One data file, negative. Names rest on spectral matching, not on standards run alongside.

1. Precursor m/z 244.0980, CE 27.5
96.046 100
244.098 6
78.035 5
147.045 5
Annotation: Likely formula C14H15NO3 ([M-H]-, ion C14H14NO3-).
Ranked candidates for C14H15NO3 [M-H]-: 2-(furan-2-ylmethylamino)-3-phenylpropanoic acid, O=C(O)C(Cc1ccccc1)NCc1ccco1 (0.06); 1-(2,2-dimethyl-3-nitrocyclopropyl)-3-phenylprop-2-en-1-one, CC1(C)C(C(=O)C=Cc2ccccc2)C1[N+](=O)[O-] (0.04); none of these (0.90)
Peaks: 78.035 C5H4N-; 96.046 C5H6NO-; 147.045 C9H7O2- (C5H7NO lost); 244.098 precursor

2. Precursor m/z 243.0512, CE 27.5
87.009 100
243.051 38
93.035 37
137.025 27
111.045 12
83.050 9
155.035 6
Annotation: Likely formula C10H12O7 ([M-H]-, ion C10H11O7-).
Ranked candidates for C10H12O7 [M-H]-: C=C(OC1CC(C(=O)O)=CC(O)C1O)C(=O)O (0.43); CC1(C(=O)O)OC2C=C(C(=O)O)CC(O)C2O1 (in silico) (0.05); C=C(OC1C(O)CC=C(C(=O)O)C1O)C(=O)O (0.04); none of these (0.48)
Peaks: 83.050 C5H7O-; 87.009 C3H3O3-; 93.035 C6H5O-; 111.045 C6H7O2-; 137.025 C7H5O3-; 155.035 C7H7O4- (C3H4O3 lost); 243.051 precursor

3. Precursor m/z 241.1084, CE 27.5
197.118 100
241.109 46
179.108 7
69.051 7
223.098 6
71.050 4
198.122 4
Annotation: Likely formula C12H18O5 ([M-H]-, ion C12H17O5-).
Peaks: 71.050 C4H7O-; 179.108 C11H15O2- (CH2O3 lost); 197.118 C11H17O3- (CO2 lost); 223.098 C12H15O4- (H2O lost); 241.109 precursor

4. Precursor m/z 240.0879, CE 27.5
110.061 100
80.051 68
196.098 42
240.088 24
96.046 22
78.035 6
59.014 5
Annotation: Composition C11H14NO5-; not identified further.
Peaks: 59.014 C2H3O2-; 78.035 C5H4N-; 80.051 C5H6N-; 96.046 C5H6NO-; 110.061 C6H8NO-; 196.098 C10H14NO3- (CO2 lost); 240.088 precursor

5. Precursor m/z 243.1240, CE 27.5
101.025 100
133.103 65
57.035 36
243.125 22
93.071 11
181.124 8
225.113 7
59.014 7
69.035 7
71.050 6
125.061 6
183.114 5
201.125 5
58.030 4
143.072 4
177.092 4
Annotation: Likely formula C12H20O5 ([M-H]-, ion C12H19O5-).
Peaks: 57.035 C3H5O-; 59.014 C2H3O2-; 69.035 C4H5O-; 71.050 C4H7O-; 93.071 C7H9-; 101.025 C4H5O3-; 125.061 C7H9O2-; 133.103 C10H13-; 143.072 C7H11O3-; 177.092 C11H13O2- (CH6O3 lost); 181.124 C11H17O2- (CH2O3 lost); 225.113 C12H17O4- (H2O lost); 243.125 precursor

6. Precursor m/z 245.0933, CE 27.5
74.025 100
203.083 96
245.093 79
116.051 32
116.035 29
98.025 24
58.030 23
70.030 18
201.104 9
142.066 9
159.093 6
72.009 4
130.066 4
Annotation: Neutral formula C13H14N2O3 ([M-H]-); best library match N-Acetyltryptophan, SMILES CC(=O)NC(Cc1c[nH]c2ccccc12)C(=O)O.
Peaks: 58.030 C2H4NO-; 70.030 C3H4NO-; 72.009 C2H2NO2-; 74.025 C2H4NO2- glycinate; 98.025 C4H4NO2-; 116.035 C4H6NO3-; 116.051 C8H6N-; 130.066 C9H8N-; 142.066 C10H8N-; 159.093 C10H11N2- (C3H2O3 lost); 201.104 C12H13N2O- (CO2 lost); 203.083 C11H11N2O2- (C2H2O lost); 245.093 precursor

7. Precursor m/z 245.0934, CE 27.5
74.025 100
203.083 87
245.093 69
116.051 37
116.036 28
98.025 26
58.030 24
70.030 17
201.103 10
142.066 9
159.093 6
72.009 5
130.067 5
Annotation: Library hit: N-Acetyltryptophan; C13H14N2O3; [M-H]-; CC(=O)NC(Cc1c[nH]c2ccccc12)C(=O)O. Belongs to Carboxylic acids and derivatives.
Peaks: 58.030 C2H4NO-; 70.030 C3H4NO-; 72.009 C2H2NO2-; 74.025 C2H4NO2- glycinate; 98.025 C4H4NO2-; 116.036 C4H6NO3-; 116.051 C8H6N-; 130.067 C9H8N-; 142.066 C10H8N-; 159.093 C10H11N2- (C3H2O3 lost); 201.103 C12H13N2O- (CO2 lost); 203.083 C11H11N2O2- (C2H2O lost); 245.093 precursor

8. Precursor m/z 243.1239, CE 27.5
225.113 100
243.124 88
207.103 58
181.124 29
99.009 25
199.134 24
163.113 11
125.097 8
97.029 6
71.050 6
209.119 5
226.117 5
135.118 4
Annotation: Neutral formula C12H20O5 ([M-H]-); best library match 4-Oxododecanedioic acid, SMILES O=C(O)CCCCCCCC(=O)CCC(=O)O. (Organic acids and derivatives > Keto acids and derivatives).
Peaks: 71.050 C4H7O-; 97.029 C5H5O2-; 99.009 C4H3O3-; 125.097 C8H13O-; 163.113 C11H15O- (CH4O4 lost); 181.124 C11H17O2- (CH2O3 lost); 199.134 C11H19O3- (CO2 lost); 207.103 C12H15O3- (2 H2O lost); 225.113 C12H17O4- (H2O lost); 243.124 precursor

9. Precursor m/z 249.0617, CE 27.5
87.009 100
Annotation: Likely formula C9H14O8 ([M-H]-, ion C9H13O8-).
Ranked candidates for C9H14O8 [M-H]-: CC(=O)C(=O)OC(C=O)C(O)C(O)C(O)CO (0.07); CC1(C(=O)O)OCC(C2OC(O)C(O)C2O)O1 (0.07); CC(=O)C(=O)OC1C(CO)OC(O)C(O)C1O (0.06); CC(=O)C(=O)OCC(O)C(O)C(O)C(O)C=O (0.06); CC(=O)C(=O)OC1C(O)C(O)OC(CO)C1O (0.05); none of these (0.69)
Peaks: 87.009 C3H3O3-

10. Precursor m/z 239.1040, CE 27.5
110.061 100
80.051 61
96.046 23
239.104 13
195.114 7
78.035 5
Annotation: Likely formula C11H16N2O4 ([M-H]-, ion C11H15N2O4-).
Peaks: 78.035 C5H4N-; 80.051 C5H6N-; 96.046 C5H6NO-; 110.061 C6H8NO-; 195.114 C10H15N2O2- (CO2 lost); 239.104 precursor

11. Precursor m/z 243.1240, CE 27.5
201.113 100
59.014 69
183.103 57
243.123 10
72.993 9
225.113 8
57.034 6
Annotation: Composition C12H19O5-; not identified further.
Peaks: 57.034 C3H5O-; 59.014 C2H3O2-; 72.993 C2HO3-; 183.103 C10H15O3- (C2H4O2 lost); 201.113 C10H17O4- (C2H2O lost); 225.113 C12H17O4- (H2O lost); 243.123 precursor

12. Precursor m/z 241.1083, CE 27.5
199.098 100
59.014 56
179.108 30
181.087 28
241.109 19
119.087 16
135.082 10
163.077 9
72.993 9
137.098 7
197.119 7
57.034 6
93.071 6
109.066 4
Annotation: Composition C12H17O5-; not identified further.
Peaks: 57.034 C3H5O-; 59.014 C2H3O2-; 72.993 C2HO3-; 93.071 C7H9-; 109.066 C7H9O-; 119.087 C9H11-; 135.082 C9H11O-; 137.098 C9H13O-; 163.077 C10H11O2- (C2H6O3 lost); 179.108 C11H15O2- (CH2O3 lost); 181.087 C10H13O3- (C2H4O2 lost); 197.119 C11H17O3- (CO2 lost); 199.098 C10H15O4- (C2H2O lost); 241.109 precursor

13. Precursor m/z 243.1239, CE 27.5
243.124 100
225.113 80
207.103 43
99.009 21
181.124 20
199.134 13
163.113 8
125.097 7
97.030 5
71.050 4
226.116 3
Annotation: [M-H]-, C12H20O5, C(CCCC(=O)O)CCCC(=O)CCC(=O)O, 4-Oxododecanedioic acid [level 2] In shorthand, FA 12:2;O3. Belongs to Keto acids and derivatives.
Peaks: 71.050 C4H7O-; 97.030 C5H5O2-; 99.009 C4H3O3-; 125.097 C8H13O-; 163.113 C11H15O- (CH4O4 lost); 181.124 C11H17O2- (CH2O3 lost); 199.134 C11H19O3- (CO2 lost); 207.103 C12H15O3- (2 H2O lost); 225.113 C12H17O4- (H2O lost); 243.124 precursor

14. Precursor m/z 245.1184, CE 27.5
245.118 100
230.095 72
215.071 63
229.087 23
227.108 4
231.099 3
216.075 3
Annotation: Composition C15H17O3-; not identified further.
Peaks: 215.071 C13H11O3- (C2H6 lost); 227.108 C15H15O2- (H2O lost); 229.087 C14H13O3- (CH4 lost); 230.095 C14H14O3-•; 245.118 precursor

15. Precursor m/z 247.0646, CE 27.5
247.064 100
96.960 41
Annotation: Likely formula C10H16O5S ([M-H]-, ion C10H15O5S-).
Peaks: 96.960 HO4S-; 247.064 precursor

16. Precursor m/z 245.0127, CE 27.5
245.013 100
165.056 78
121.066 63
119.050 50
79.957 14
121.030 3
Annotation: Likely formula C9H10O6S ([M-H]-, ion C9H9O6S-).
Ranked candidates for C9H10O6S [M-H]-: 2-[4-(sulfooxy)phenyl]propanoic acid, CC(C(=O)O)c1ccc(OS(=O)(=O)O)cc1 (0.13); 3-[4-(sulfooxy)phenyl]propanoic acid, O=C(O)CCc1ccc(OS(=O)(=O)O)cc1 (0.12); 3-(3-Hydroxyphenyl)propionic acid sulfate, O=C(O)CCc1cccc(OS(=O)(=O)O)c1 (0.11); none of these (0.64)
Peaks: 119.050 C8H7O-; 121.030 C7H5O2-; 121.066 C8H9O-; 165.056 C9H9O3- (SO3 lost); 245.013 precursor

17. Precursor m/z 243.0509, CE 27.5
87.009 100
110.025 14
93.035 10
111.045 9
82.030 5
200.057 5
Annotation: Likely formula C10H12O7 ([M-H]-, ion C10H11O7-).
Ranked candidates for C10H12O7 [M-H]-: C=C(OC1CC(C(=O)O)=CC(O)C1O)C(=O)O (0.43); CC1(C(=O)O)OC2C=C(C(=O)O)CC(O)C2O1 (in silico) (0.05); C=C(OC1C(O)CC=C(C(=O)O)C1O)C(=O)O (0.04); none of these (0.48)
Peaks: 87.009 C3H3O3-; 93.035 C6H5O-; 111.045 C6H7O2-

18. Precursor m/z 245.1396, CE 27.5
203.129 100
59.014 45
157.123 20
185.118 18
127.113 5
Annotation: Composition C12H21O5-; not identified further.
Peaks: 59.014 C2H3O2-; 127.113 C8H15O-; 157.123 C9H17O2- (C3H4O3 lost); 185.118 C10H17O3- (C2H4O2 lost); 203.129 C10H19O4- (C2H2O lost)

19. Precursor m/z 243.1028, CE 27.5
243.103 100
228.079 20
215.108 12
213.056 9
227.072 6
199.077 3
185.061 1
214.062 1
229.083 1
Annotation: Likely formula C15H16O3 ([M-H]-, ion C15H15O3-).
Ranked candidates for C15H16O3 [M-H]-: Cc1c(O)cc(C(C)C)c2cc(C=O)c(O)cc12 (0.23); 7-hydroxy-3,8-dimethyl-5-propan-2-ylnaphthalene-1,2-dione, CC1=Cc2c(C(C)C)cc(O)c(C)c2C(=O)C1=O (0.06); Mansonone G, CC1=Cc2c(c(C)cc(O)c2C(C)C)C(=O)C1=O (0.05); none of these (0.66)
Peaks: 185.061 C12H9O2- (C3H6O lost); 199.077 C13H11O2- (C2H4O lost); 213.056 C13H9O3- (C2H6 lost); 215.108 C14H15O2- (CO lost); 227.072 C14H11O3- (CH4 lost); 228.079 C14H12O3-•; 243.103 precursor

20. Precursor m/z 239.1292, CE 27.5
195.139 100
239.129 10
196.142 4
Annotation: Composition C13H19O4-; not identified further.
Peaks: 195.139 C12H19O2- (CO2 lost); 239.129 precursor

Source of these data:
Study organism: Lygodium japonicum
MS platform: Q Exactive
Project: Reference metabolome of Lygodium japonicum, several tissues, redundant spectra removed
